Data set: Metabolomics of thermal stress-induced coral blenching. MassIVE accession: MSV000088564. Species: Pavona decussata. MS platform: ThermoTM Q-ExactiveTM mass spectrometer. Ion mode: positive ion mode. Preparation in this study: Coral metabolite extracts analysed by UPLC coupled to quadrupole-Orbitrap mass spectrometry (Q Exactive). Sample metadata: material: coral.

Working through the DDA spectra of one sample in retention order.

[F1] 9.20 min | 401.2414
70.0657,0.19 "C4H8N+"
72.0813,0.74 "C4H10N+"
84.0811,0.11 "C5H10N+"
86.0968,0.44 "C5H12N+"
102.0549,0.07 "C4H8NO2+"
116.0708,0.39 "C5H10NO2+"
129.1023,0.16 "C6H13N2O+"
143.1179,0.15 "C7H15N2O+"
159.1129,0.31 "C7H15N2O2+"
187.1078,1.00 "C8H15N2O3+"
215.1389,0.35 "C10H19N2O3+ loss of C8H14N2O3"
241.1548,0.08 "C12H21N2O3+ loss of C6H12N2O3"
286.1759,0.32 "C13H24N3O4+ loss of C5H9NO2"
385.2567,0.07
Interpretation: Ion C18H33N4O6+, likely [M+H]+ of C18H32N4O6; structure open.

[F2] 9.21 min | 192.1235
71.0496,0.19 "C4H7O+ loss of C4H11NO3"
79.0546,0.09 "C6H7+ loss of C2H11NO4"
95.0495,0.10 "C6H7O+ loss of C2H11NO3"
97.0649,0.10 "C6H9O+ loss of C2H9NO3"
99.0444,1.00 "C5H7O2+ loss of C3H11NO2"
115.0756,0.12 "C6H11O2+ loss of C2H7NO2"
117.0547,0.06 "C5H9O3+ loss of C3H9NO"
125.0600,0.34 "C7H9O2+ loss of CH9NO2"
131.0704,0.84 "C6H11O3+ loss of C2H7NO"
135.0805,0.15
143.0704,0.48 "C7H11O3+ loss of CH7NO"
157.0862,0.25 "C8H13O3+ loss of H2O + NH3"
163.9773,0.05
175.0968,0.09 "C8H15O4+ loss of NH3"
Interpretation: Ion C8H18NO4+, likely [M+NH4]+ of C8H14O4; structure open.
Possible structures for C8H14O4 [M+NH4]+ (probability): methyl 3-(2-methyl-1,3-dioxolan-2-yl)propanoate, COC(=O)CCC1(C)OCCO1, p=6%; methyl 4-[(2S,3S)-3-(hydroxymethyl)oxiran-2-yl]butanoate, COC(=O)CCCC1OC1CO, p=4%; not listed, p=90%

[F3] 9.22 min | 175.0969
69.0704,0.07 "C5H9+ loss of C3H6O4"
71.0496,0.48 "C4H7O+ loss of C4H8O3"
79.0547,0.13 "C6H7+ loss of C2H8O4"
83.0496,0.16 "C5H7O+ loss of C3H8O3"
95.0495,0.07 "C6H7O+ loss of C2H8O3"
97.0651,0.27 "C6H9O+ loss of C2H6O3"
99.0443,1.00 "C5H7O2+ loss of C3H8O2"
107.0492,0.07 "C7H7O+ loss of CH8O3"
115.0756,0.69 "C6H11O2+ loss of C2H4O2"
117.9800,0.16
125.0599,0.33 "C7H9O2+ loss of CH6O2"
131.0703,0.13 "C6H11O3+ loss of C2H4O"
143.0704,0.10 "C7H11O3+ loss of CH4O"
175.0967,0.08 "C8H15O4+ (precursor)"
Interpretation: Composition C8H15O4+; not identified further.

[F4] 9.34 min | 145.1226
57.0705,0.10 "C4H9+ loss of C4H8O2"
67.0547,0.18 "C5H7+ loss of C3H10O2"
69.0706,0.07 "C5H9+ loss of C3H8O2"
71.0498,0.22 "C4H7O+ loss of C4H10O"
79.0546,0.09 "C6H7+ loss of C2H10O2"
81.0702,1.00 "C6H9+ loss of C2H8O2"
84.9601,0.13
85.0651,0.28 "C5H9O+ loss of C3H8O"
109.0650,0.20
117.0394,0.07
118.9675,0.41
119.9754,0.15
127.0756,0.11
127.1118,0.22 "C8H15O+ loss of H2O"
Interpretation: Ion C8H17O2+, likely [M+H]+ of C8H16O2; structure open.

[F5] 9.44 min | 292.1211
76.0219,0.06 "C2H6NS+"
81.0703,0.06 "C6H9+"
86.0965,0.18 "C5H12N+"
107.0857,0.77 "C8H11+ loss of C4H11NO5S"
122.0272,1.00 "C3H8NO2S+ loss of C9H14O3"
125.0961,0.06 "C8H13O+ loss of C4H9NO4S"
153.0914,0.18 "C9H13O2+ loss of C3H9NO3S"
171.1015,0.61 "C9H15O3+ loss of C3H7NO2S"
185.0635,0.26 "C9H13O2S+ loss of C3H9NO3"
201.0439,0.06
203.0738,0.79 "C9H15O3S+ loss of C3H7NO2"
246.1152,0.08
274.1115,0.07 "C12H20NO4S+ loss of H2O"
292.1211,0.37 "C12H22NO5S+ (precursor)"
Interpretation: Ion C12H22NO5S+, likely [M+H]+ of C12H21NO5S; structure open. Likely class: Carboxylic acids and derivatives.

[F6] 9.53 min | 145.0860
57.0705,0.03
67.0548,0.15 "C5H7+ loss of C2H6O3"
71.0497,0.05 "C4H7O+ loss of C3H6O2"
79.0546,0.09 "C6H7+ loss of CH6O3"
81.0703,1.00 "C6H9+ loss of CH2O2 + H2O"
82.0737,0.04
84.9601,0.05
85.0652,0.25 "C5H9O+ loss of C2H4O2"
109.0650,0.19 "C7H9O+ loss of 2 H2O"
118.9676,0.08
127.0756,0.08 "C7H11O2+ loss of H2O"
127.1120,0.07
Interpretation: Ion C7H13O3+, likely [M+H]+ of C7H12O3; structure open.

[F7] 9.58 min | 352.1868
70.0656,0.21 "C4H8N+"
72.0812,0.54 "C4H10N+"
84.0811,0.20 "C5H10N+"
86.0968,0.71 "C5H12N+"
120.0807,0.33 "C8H10N+"
127.0866,0.38 "C6H11N2O+"
129.1024,0.28 "C6H13N2O+"
136.0757,0.50 "C8H10NO+"
147.1123,0.18 "C6H15N2O2+"
175.0894,0.17
193.0970,0.84 "C10H13N2O2+ loss of C7H13NO3"
207.1129,1.00 "C11H15N2O2+ loss of C6H11NO3"
235.1077,0.21 "C12H15N2O3+ loss of C5H11NO2"
258.1806,0.22
Interpretation: Ion C17H26N3O5+, likely [M+H]+ of C17H25N3O5; structure open.

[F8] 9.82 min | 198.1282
64.9430,0.10
64.9469,0.09
69.0704,0.06 "C5H9+ loss of C9H7N"
91.0546,1.00 "C7H7+ loss of C7H9N"
92.0580,0.04
106.0652,0.05 "C7H8N+ loss of C7H8"
111.1169,0.06
181.1004,0.08
198.1278,0.23 "C14H16N+ (precursor)"
Interpretation: Composition C14H16N+; not identified further. Likely class: Benzene and substituted derivatives.

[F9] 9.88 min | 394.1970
70.0655,0.18 "C4H8N+"
72.0812,0.85 "C4H10N+"
86.0967,0.38 "C5H12N+"
118.0864,1.00 "C5H12NO2+"
120.0809,0.75 "C8H10N+"
166.0863,0.31 "C9H12NO2+"
173.1286,0.20 "C8H17N2O2+"
183.1129,0.11 "C9H15N2O2+"
201.1232,0.28 "C9H17N2O3+ loss of C10H11NO3"
231.1127,0.59 "C13H15N2O2+ loss of C6H13NO4"
249.1230,0.61 "C13H17N2O3+ loss of C6H11NO3"
259.1079,0.15 "C14H15N2O3+ loss of C5H13NO3"
265.1547,0.13 "C14H21N2O3+ loss of C5H7NO3"
277.1184,0.14 "C14H17N2O4+ loss of C5H11NO2"
Interpretation: Ion C19H28N3O6+, likely [M+H]+ of C19H27N3O6; structure open. Likely class: Polypeptides.
Possible structures for C19H27N3O6 [M+H]+ (probability): Glu-Phe-Val, CC(C)C(NC(=O)C(Cc1ccccc1)NC(=O)C(N)CCC(=O)O)C(=O)O, p=49%; not listed, p=51%

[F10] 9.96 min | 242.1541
65.0720,0.09
65.0757,0.34
86.0967,0.04 "C5H12N+ loss of C11H8O"
91.0546,0.76 "C7H7+ loss of C9H13NO"
92.0581,0.04
134.0966,0.06 "C9H12N+ loss of C7H8O"
150.0912,0.14 "C9H12NO+ loss of C7H8"
181.1010,0.14 "C14H13+ loss of C2H7NO"
183.1123,0.03
242.1539,1.00 "C16H20NO+ (precursor)"
Interpretation: Composition C16H20NO+; not identified further.

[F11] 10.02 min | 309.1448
70.0655,0.06 "C4H8N+"
72.0812,0.06 "C4H10N+"
84.0811,0.07 "C5H10N+"
86.0968,0.22 "C5H12N+"
98.0604,0.39 "C5H8NO+"
120.0808,0.80 "C8H10N+ loss of C7H11NO5"
144.0655,0.68 "C6H10NO3+ loss of C9H11NO2"
147.1128,0.04
162.0767,0.04
166.0862,1.00 "C9H12NO2+ loss of C6H9NO3"
167.0891,0.06
232.0975,0.05 "C13H14NO3+ loss of C2H7NO2"
278.1023,0.15 "C14H16NO5+ loss of CH5N"
309.1453,0.30 "C15H21N2O5+ (precursor)"
Interpretation: Ion C15H21N2O5+, likely [M+H]+ of C15H20N2O5; structure open.
Possible structures for C15H20N2O5 [M+H]+ (probability): CNC(CCC(=O)NC(Cc1ccccc1)C(=O)O)C(=O)O (in silico), p=17%; not listed, p=83%

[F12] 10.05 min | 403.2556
70.0656,0.04
72.0813,0.08 "C4H10N+"
86.0968,1.00 "C5H12N+"
87.1002,0.04
129.1023,0.03
143.1180,0.30 "C7H15N2O+"
171.1128,0.30 "C8H15N2O2+"
201.1228,0.03
215.1388,0.11 "C10H19N2O3+ loss of C8H16N2O3"
233.1493,0.22 "C10H21N2O4+ loss of C8H14N2O2"
284.1975,0.08 "C14H26N3O3+ loss of C4H9NO3"
385.2444,0.06 "C18H33N4O5+ loss of H2O"
Interpretation: Ion C18H35N4O6+, likely [M+H]+ of C18H34N4O6; structure open. Likely class: Polypeptides.

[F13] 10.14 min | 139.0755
55.0548,0.10 "C4H7+ loss of C4H4O2"
69.0340,0.16 "C4H5O+ loss of C4H6O"
69.0703,0.12 "C5H9+ loss of C3H2O2"
83.0495,0.26 "C5H7O+ loss of C3H4O"
83.0858,0.11 "C6H11+ loss of C2O2"
91.0545,0.19 "C7H7+ loss of CH4O2"
93.0702,1.00 "C7H9+ loss of CH2O2"
95.0857,0.10 "C7H11+ loss of CO2"
97.0651,0.10 "C6H9O+ loss of C2H2O"
111.0806,0.18 "C7H11O+ loss of CO"
121.0285,0.39
121.0648,0.10 "C8H9O+ loss of H2O"
121.1009,0.13
139.0753,0.27 "C8H11O2+ (precursor)"
Interpretation: Composition C8H11O2+; not identified further.

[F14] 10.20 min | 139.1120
69.0341,0.14 "C4H5O+ loss of C5H10"
69.0704,0.11 "C5H9+ loss of C4H6O"
81.0704,0.09 "C6H9+ loss of C3H6O"
83.0495,0.16 "C5H7O+ loss of C4H8"
83.0859,0.09 "C6H11+ loss of C3H4O"
91.0545,0.18 "C7H7+ loss of C2H8O"
93.0702,1.00 "C7H9+ loss of C2H6O"
95.0496,0.08 "C6H7O+ loss of C3H8"
111.0807,0.17 "C7H11O+ loss of C2H4"
111.9686,0.10
121.0287,0.29
121.0651,0.10
121.1014,0.11 "C9H13+ loss of H2O"
139.1118,0.31 "C9H15O+ (precursor)"
Interpretation: Composition C9H15O+; not identified further.

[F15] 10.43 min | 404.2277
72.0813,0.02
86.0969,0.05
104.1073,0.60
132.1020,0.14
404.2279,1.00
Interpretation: The ion is best explained as C19H34NO8+.

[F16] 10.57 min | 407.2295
70.0656,0.09 "C4H8N+"
72.0812,0.40 "C4H10N+"
86.0967,0.27 "C5H12N+"
104.1074,0.05 "C5H14NO+"
120.0809,0.11 "C8H10N+"
129.1029,0.07 "C6H13N2O+"
143.1179,0.91 "C7H15N2O+"
166.0863,0.68 "C9H12NO2+"
171.1128,0.93 "C8H15N2O2+"
197.1290,0.07 "C10H17N2O2+"
199.1809,0.08 "C11H23N2O+"
237.1234,1.00 "C12H17N2O3+ loss of C8H14N2O2"
238.1260,0.05
242.1498,0.26 "C11H20N3O3+ loss of C9H11NO2"
Interpretation: Ion C20H31N4O5+, likely [M+H]+ of C20H30N4O5; structure open. Likely class: Polypeptides.
Possible structures for C20H30N4O5 [M+H]+ (probability): CC(N)C(=O)NC(C(=O)NC(C)C(=O)NC(Cc1ccccc1)C(=O)O)C(C)C, p=30%; CC(NC(=O)C(C)NC(=O)C(N)C(C)C)C(=O)NC(Cc1ccccc1)C(=O)O, p=28%; not listed, p=42%

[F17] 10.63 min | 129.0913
55.0549,0.61 "C4H7+ loss of C3H6O2"
55.9350,0.25
57.0704,0.11 "C4H9+ loss of C3H4O2"
59.0497,0.15 "C3H7O+ loss of C4H6O"
69.0704,1.00 "C5H9+ loss of C2H4O2"
71.0858,0.08 "C5H11+ loss of C2H2O2"
73.0651,0.10 "C4H9O+ loss of C3H4O"
83.0859,0.62 "C6H11+ loss of CH2O2"
111.0804,0.10 "C7H11O+ loss of H2O"
111.1169,0.12
113.0191,0.19
115.0147,0.44
127.0347,0.11
129.0911,0.07 "C7H13O2+ (precursor)"
Interpretation: Ion C7H13O2+, likely [M+H]+ of C7H12O2; structure open.

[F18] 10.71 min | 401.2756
72.0813,0.23 "C4H10N+"
86.0968,1.00 "C5H12N+"
87.1000,0.03
120.0807,0.05 "C8H10N+"
129.1022,0.03
143.1180,0.46 "C7H15N2O+"
171.1128,0.56 "C8H15N2O2+"
185.1649,0.07 "C10H21N2O+"
213.1605,0.04 "C11H21N2O2+ loss of C8H16N2O3"
231.1704,0.76 "C11H23N2O3+ loss of C8H14N2O2"
232.1743,0.06
239.1760,0.05 "C13H23N2O2+ loss of C6H14N2O3"
284.1967,0.14 "C14H26N3O3+ loss of C5H11NO2"
Interpretation: Ion C19H37N4O5+, likely [M+H]+ of C19H36N4O5; structure open.

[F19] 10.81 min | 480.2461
64.9604,0.07
64.9643,0.15
70.0656,0.05 "C4H8N+"
72.0812,0.07 "C4H10N+"
86.0967,0.10 "C5H12N+"
118.0867,0.04
120.0810,1.00 "C8H10N+"
189.1234,0.10 "C8H17N2O3+"
191.1184,0.08 "C11H15N2O+"
219.1130,0.10 "C12H15N2O2+"
274.1187,0.33 "C14H16N3O3+"
292.1293,0.23 "C14H18N3O4+ loss of C8H16N2O3"
335.1718,0.05 "C16H23N4O4+ loss of C6H11NO3"
363.1669,0.14 "C17H23N4O5+ loss of C5H11NO2"
Interpretation: Ion C22H34N5O7+, likely [M+H]+ of C22H33N5O7; structure open.

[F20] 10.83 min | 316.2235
86.0968,0.76 "C5H12N+"
132.1019,0.09 "C6H14NO2+ loss of C9H16N2O2"
157.1335,1.00 "C8H17N2O+ loss of C7H13NO3"
158.1368,0.06
185.1284,0.46 "C9H17N2O2+ loss of C6H13NO2"
245.1858,0.06 "C12H25N2O3+ loss of C3H5NO"
Interpretation: Ion C15H30N3O4+, likely [M+H]+ of C15H29N3O4; structure open.
Possible structures for C15H29N3O4 [M+H]+ (probability): Ala-Ile-Ile, CCC(C)C(NC(=O)C(NC(=O)C(C)N)C(C)CC)C(=O)O, p=8%; Ala-Ile-Leu, CCC(C)C(NC(=O)C(C)N)C(=O)NC(CC(C)C)C(=O)O, p=6%; Ala-Leu-Ile, CCC(C)C(NC(=O)C(CC(C)C)NC(=O)C(C)N)C(=O)O, p=5%; Ala-Leu-Leu, CC(C)CC(NC(=O)C(CC(C)C)NC(=O)C(C)N)C(=O)O, p=3%; not listed, p=78%

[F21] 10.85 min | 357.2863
70.0656,0.10 "C4H8N+"
72.0815,0.09 "C4H10N+"
84.0812,0.06 "C5H10N+"
86.0970,0.37 "C5H12N+"
120.0812,0.04 "C8H10N+"
129.1022,0.06 "C6H13N2O+"
187.1077,0.06 "C8H15N2O3+ loss of C10H22N2"
197.1289,0.05 "C10H17N2O2+ loss of C8H20N2O"
209.1650,0.05 "C12H21N2O+ loss of C6H16N2O2"
227.1761,0.08 "C12H23N2O2+ loss of C6H14N2O"
322.2491,0.40 "C18H32N3O2+ loss of H2O + NH3"
323.2533,0.04
340.2599,1.00 "C18H34N3O3+ loss of NH3"
341.2630,0.15
Interpretation: Composition C18H37N4O3+; not identified further.
Possible structures for C18H33N3O3 [M+NH4]+ (probability): O=C1CCCCCNC(=O)CCCCCNC(=O)CCCCCN1, p=10%; 3,6,9-tris(2-methylpropyl)-1,4,7-triazonane-2,5,8-trione, CC(C)CC1NC(=O)C(CC(C)C)NC(=O)C(CC(C)C)NC1=O (in silico), p=7%; not listed, p=83%

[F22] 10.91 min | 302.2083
72.0813,0.05 "C4H10N+"
84.0813,0.05 "C5H10N+"
86.0968,1.00 "C5H12N+"
87.1002,0.05
129.1024,0.11 "C6H13N2O+ loss of C8H15NO3"
132.1019,0.22 "C6H14NO2+ loss of C8H14N2O2"
136.0758,0.04
143.1180,0.63 "C7H15N2O+ loss of C7H13NO3"
144.1018,0.12 "C7H14NO2+ loss of C7H14N2O2"
170.0598,0.05
171.1126,0.33 "C8H15N2O2+ loss of C6H13NO2"
189.1232,0.18 "C8H17N2O3+ loss of C6H11NO"
260.1974,0.04 "C12H26N3O3+ loss of C2H2O"
302.2051,0.06 "C14H28N3O4+ (precursor)"
Interpretation: Ion C14H28N3O4+, likely [M+H]+ of C14H27N3O4; structure open.
Possible structures for C14H27N3O4 [M+H]+ (probability): Gly-Ile-Ile, CCC(C)C(NC(=O)C(NC(=O)CN)C(C)CC)C(=O)O, p=17%; Gly-Leu-Ile, CCC(C)C(NC(=O)C(CC(C)C)NC(=O)CN)C(=O)O, p=5%; Gly-Ile-Leu, CCC(C)C(NC(=O)CN)C(=O)NC(CC(C)C)C(=O)O, p=4%; not listed, p=74%

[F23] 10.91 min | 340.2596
64.9732,0.05
96.0811,0.05 "C6H10N+"
114.0916,0.05 "C6H12NO+"
209.1650,0.18 "C12H21N2O+ loss of C6H13NO2"
226.1915,0.02
227.1754,0.13 "C12H23N2O2+ loss of C6H11NO"
322.2490,0.80 "C18H32N3O2+ loss of H2O"
323.2523,0.13
340.2596,1.00 "C18H34N3O3+ (precursor)"
Interpretation: Composition C18H34N3O3+; not identified further. Likely class: Lactams.

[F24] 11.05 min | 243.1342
84.0448,0.62 "C4H6NO+ loss of C7H13NO3"
86.0968,0.98 "C5H12N+ loss of C6H7NO4"
87.0997,0.05
129.0661,0.09 "C5H9N2O2+ loss of C6H10O2"
129.1013,0.05
132.1020,1.00 "C6H14NO2+ loss of C5H5NO2"
141.0655,0.05 "C6H9N2O2+ loss of C5H10O2"
193.0817,0.06
197.1286,0.85 "C10H17N2O2+ loss of CH2O2"
198.1318,0.05
211.0953,0.07
237.1176,0.04
243.1356,0.30 "C11H19N2O4+ (precursor)"
Interpretation: Ion C11H19N2O4+, likely [M+H]+ of C11H18N2O4; structure open. Likely class: Carboxylic acids and derivatives.
Possible structures for C11H18N2O4 [M+H]+ (probability): 3-(5-butan-2-yl-3,6-dioxopiperazin-2-yl)propanoic acid, CCC(C)C1NC(=O)C(CCC(=O)O)NC1=O, p=7%; PyroglutamylIsoleucine, CCC(C)C(NC(=O)C1CCC(=O)N1)C(=O)O, p=6%; Pyroglutamylleucine, CC(C)CC(NC(=O)C1CCC(=O)N1)C(=O)O, p=5%; not listed, p=82%

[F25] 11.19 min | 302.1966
86.0969,0.04 "C5H12N+"
88.0397,1.00 "C3H6NO2+"
144.1020,1.00 "C7H14NO2+ loss of C8H14O3"
145.1058,0.05
256.1909,0.04 "C14H26NO3+ loss of CH2O2"
302.1960,0.29 "C15H28NO5+ (precursor)"
Interpretation: Ion C15H28NO5+, likely [M+H]+ of C15H27NO5; structure open. Likely class: Carboxylic acids and derivatives.

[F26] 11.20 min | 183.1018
67.0547,0.14 "C5H7+ loss of C5H8O3"
72.9378,0.08
90.9482,0.06
95.0494,0.13 "C6H7O+ loss of C4H8O2"
95.0858,0.75 "C7H11+ loss of C3H4O3"
105.0338,1.00 "C7H5O+ loss of C3H10O2"
105.0704,0.06 "C8H9+ loss of C2H6O3"
109.1018,0.06 "C8H13+ loss of C2H2O3"
113.9638,0.52
123.0806,0.49 "C8H11O+ loss of C2H4O2"
131.9741,0.36
141.9588,0.15
159.9690,0.34
183.0997,0.07
Interpretation: Composition C10H15O3+; not identified further.
Possible structures for C10H14O3 [M+H]+ (probability): 3-oxaspiro[5.5]undecane-2,4-dione, O=C1CC2(CCCCC2)CC(=O)O1, p=24%; not listed, p=76%

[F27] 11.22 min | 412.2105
65.9196,0.09
65.9233,0.04
70.0656,0.04 "C4H8N+"
84.0811,0.03
86.0967,0.18 "C5H12N+"
104.1072,0.95 "C5H14NO+"
105.1107,0.03
127.0324,0.07
129.1025,0.04
184.0732,1.00 "C5H15NO4P+"
211.1317,0.04
394.1985,0.13 "C17H33NO7P+ loss of H2O"
412.2090,0.45 "C17H35NO8P+ (precursor)"
Interpretation: Ion C17H35NO8P+, likely [M+H]+ of C17H34NO8P; structure open. Likely class: Glycerophospholipids.

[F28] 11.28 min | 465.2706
65.0404,0.34
72.0812,0.54 "C4H10N+"
74.0605,0.32 "C3H8NO+"
86.0969,0.28 "C5H12N+"
120.0812,0.13 "C8H10N+"
166.0863,0.36 "C9H12NO2+"
171.1490,0.58 "C9H19N2O+"
199.1438,0.43 "C10H19N2O2+"
201.1238,0.09 "C9H17N2O3+"
249.1222,0.13
267.1339,1.00 "C13H19N2O4+ loss of C10H18N2O2"
268.1371,0.09
300.1915,0.18 "C14H26N3O4+ loss of C9H11NO2"
447.2603,0.10 "C23H35N4O5+ loss of H2O"
Interpretation: Ion C23H37N4O6+, likely [M+H]+ of C23H36N4O6; structure open. Likely class: Polypeptides.
Possible structures for C23H36N4O6 [M+H]+ (probability): CC(C)C(N)C(=O)NC(C(=O)NC(C(=O)NC(Cc1ccccc1)C(=O)O)C(C)O)C(C)C (in silico), p=12%; not listed, p=88%

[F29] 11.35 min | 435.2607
70.0656,0.04 "C4H8N+"
72.0813,0.17 "C4H10N+"
86.0968,0.12 "C5H12N+"
116.0707,0.06 "C5H10NO2+"
118.0862,0.04
120.0809,1.00 "C8H10N+"
121.0840,0.06
143.1180,0.25 "C7H15N2O+"
171.1130,0.21 "C8H15N2O2+"
219.1498,0.06 "C13H19N2O+"
265.1546,0.64 "C14H21N2O3+ loss of C8H14N2O2"
266.1576,0.06
273.1589,0.05
318.1812,0.07 "C17H24N3O3+ loss of C5H11NO2"
Interpretation: Ion C22H35N4O5+, likely [M+H]+ of C22H34N4O5; structure open. Likely class: Polypeptides.

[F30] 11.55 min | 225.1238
117.0573,0.03
129.0698,0.08 "C10H9+ loss of CH8N2O3"
143.0859,0.04
147.0802,0.05 "C10H11O+ loss of CH6N2O2"
151.0865,0.03
161.0959,0.04
165.0544,0.05 "C9H9O3+ loss of C2H8N2"
179.0815,1.00 "C9H11N2O2+ loss of C2H6O"
180.0844,0.06
225.1233,0.23 "C11H17N2O3+ (precursor)"
Interpretation: Ion C11H17N2O3+, likely [M+H]+ of C11H16N2O3; structure open.

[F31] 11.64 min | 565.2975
65.0089,0.34
70.0656,0.12 "C4H8N+"
84.0448,0.17 "C4H6NO+"
86.0968,0.21 "C5H12N+"
101.0712,1.00 "C4H9N2O+"
120.0657,0.12 "C4H10NO3+"
120.0808,0.19 "C8H10N+"
177.1020,0.40 "C10H13N2O+"
205.0971,0.32 "C11H13N2O2+"
242.1501,0.07 "C11H20N3O3+"
333.1558,0.56
343.1965,0.07
446.2388,0.11 "C19H34N4O8+•"
547.2866,0.08 "C26H39N6O7+ loss of H2O"
Interpretation: Ion C26H41N6O8+, likely [M+H]+ of C26H40N6O8; structure open. Likely class: Carboxylic acids and derivatives.

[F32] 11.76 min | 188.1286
67.0549,0.06 "C5H7+ loss of C4H11NO3"
83.0860,0.14 "C6H11+ loss of C3H7NO3"
84.9602,0.07
88.0221,0.40
93.0702,0.07 "C7H9+ loss of C2H9NO3"
97.1016,0.14 "C7H13+ loss of C2H5NO3"
101.0601,0.08 "C5H9O2+ loss of C4H9NO"
107.0860,0.19 "C8H11+ loss of CH7NO3"
109.1019,0.07 "C8H13+ loss of CH5NO3"
125.0961,0.27 "C8H13O+ loss of CH5NO2"
135.0805,0.21 "C9H11O+ loss of 2 H2O + NH3"
142.1226,0.16 "C8H16NO+ loss of CH2O2"
153.0914,0.17 "C9H13O2+ loss of H2O + NH3"
170.1176,1.00 "C9H16NO2+ loss of H2O"
Interpretation: Ion C9H18NO3+, likely [M+H]+ of C9H17NO3; structure open.
Possible structures for C9H17NO3 [M+H]+ (probability): 9-amino-9-oxononanoic acid, NC(=O)CCCCCCCC(=O)O, p=52%; 8-amino-7-oxononanoic acid, CC(N)C(=O)CCCCCC(=O)O, p=7%; 8-amino-2-methyl-8-oxooctanoic acid, CC(CCCCCC(N)=O)C(=O)O, p=5%; not listed, p=36%

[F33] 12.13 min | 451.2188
86.0968,0.22 "C5H12N+"
120.0809,1.00 "C8H10N+"
143.1179,0.19 "C7H15N2O+"
171.1128,0.09 "C8H15N2O2+"
281.1132,0.37 "C13H17N2O5+ loss of C8H14N2O2"
Interpretation: Ion C21H31N4O7+, likely [M+H]+ of C21H30N4O7; structure open. Likely class: Polypeptides.
